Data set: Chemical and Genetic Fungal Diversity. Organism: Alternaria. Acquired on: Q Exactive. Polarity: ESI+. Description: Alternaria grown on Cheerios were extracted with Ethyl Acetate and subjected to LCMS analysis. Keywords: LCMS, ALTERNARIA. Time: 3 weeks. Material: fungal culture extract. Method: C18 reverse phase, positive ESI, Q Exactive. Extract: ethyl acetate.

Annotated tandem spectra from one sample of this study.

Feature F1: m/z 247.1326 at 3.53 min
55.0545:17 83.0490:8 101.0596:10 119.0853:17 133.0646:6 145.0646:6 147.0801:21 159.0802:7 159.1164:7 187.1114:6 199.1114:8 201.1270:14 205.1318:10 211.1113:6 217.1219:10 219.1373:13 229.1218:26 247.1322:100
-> Ion formula C15H19O3+; adduct and structure open. Confidence 0.99.
Fragment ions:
- 55.0545 C4H7+ (C11H12O3 lost)
- 83.0490 C5H7O+ (C10H12O2 lost)
- 101.0596 C5H9O2+ (C10H10O lost)
- 119.0853 C9H11+ (C6H8O3 lost)
- 133.0646 C9H9O+ (C6H10O2 lost)
- 145.0646 C10H9O+ (C5H10O2 lost)
- 147.0801 C10H11O+ (C5H8O2 lost)
- 159.0802 C11H11O+ (C4H8O2 lost)
- 159.1164 C12H15+ (C3H4O3 lost)
- 187.1114 C13H15O+ (C2H4O2 lost)
- 199.1114 C14H15O+ (CH4O2 lost)
- 201.1270 C14H17O+ (CH2O2 lost)
- 211.1113 C15H15O+ (2 H2O lost)
- 217.1219 C14H17O2+ (CH2O lost)
- 219.1373 C14H19O2+ (CO lost)
- 229.1218 C15H17O2+ (H2O lost)
- 247.1322 C15H19O3+ precursor

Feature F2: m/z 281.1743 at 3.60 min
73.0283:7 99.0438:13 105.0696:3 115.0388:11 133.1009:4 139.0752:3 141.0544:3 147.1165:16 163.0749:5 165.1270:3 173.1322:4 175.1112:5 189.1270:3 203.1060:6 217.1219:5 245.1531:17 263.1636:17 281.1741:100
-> Ion formula C16H25O4+; adduct and structure open. Confidence 0.98.
Fragment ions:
- 73.0283 C3H5O2+
- 99.0438 C5H7O2+ (C11H18O2 lost)
- 105.0696 C8H9+ (C8H16O4 lost)
- 115.0388 C5H7O3+ (C11H18O lost)
- 139.0752 C8H11O2+ (C8H14O2 lost)
- 141.0544 C7H9O3+ (C9H16O lost)
- 163.0749 C10H11O2+ (C6H14O2 lost)
- 165.1270 C11H17O+ (C5H8O3 lost)
- 173.1322 C13H17+ (C3H8O4 lost)
- 175.1112 C12H15O+ (C4H10O3 lost)
- 189.1270 C13H17O+ (C3H8O3 lost)
- 203.1060 C13H15O2+ (C3H10O2 lost)
- 217.1219 C14H17O2+ (C2H8O2 lost)
- 245.1531 C16H21O2+ (2 H2O lost)
- 263.1636 C16H23O3+ (H2O lost)
- 281.1741 C16H25O4+ precursor

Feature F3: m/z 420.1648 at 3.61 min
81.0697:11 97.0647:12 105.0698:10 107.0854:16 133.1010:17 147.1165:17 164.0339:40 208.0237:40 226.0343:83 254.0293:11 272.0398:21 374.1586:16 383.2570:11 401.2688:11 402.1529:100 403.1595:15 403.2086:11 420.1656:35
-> Ion C21H26NO8+, likely [M+H]+ of C21H25NO8; structure open. Likely class: Carboxylic acids and derivatives. Confidence 0.93.
Fragment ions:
- 81.0697 C6H9+
- 97.0647 C6H9O+
- 105.0698 C8H9+
- 107.0854 C8H11+
- 164.0339 C8H6NO3+
- 208.0237 C9H6NO5+
- 226.0343 C9H8NO6+ (C12H18O2 lost)
- 254.0293 C10H8NO7+ (C11H18O lost)
- 272.0398 C10H10NO8+ (C11H16 lost)
- 374.1586 C20H24NO6+ (CH2O2 lost)
- 402.1529 C21H24NO7+ (H2O lost)
- 420.1656 C21H26NO8+ precursor
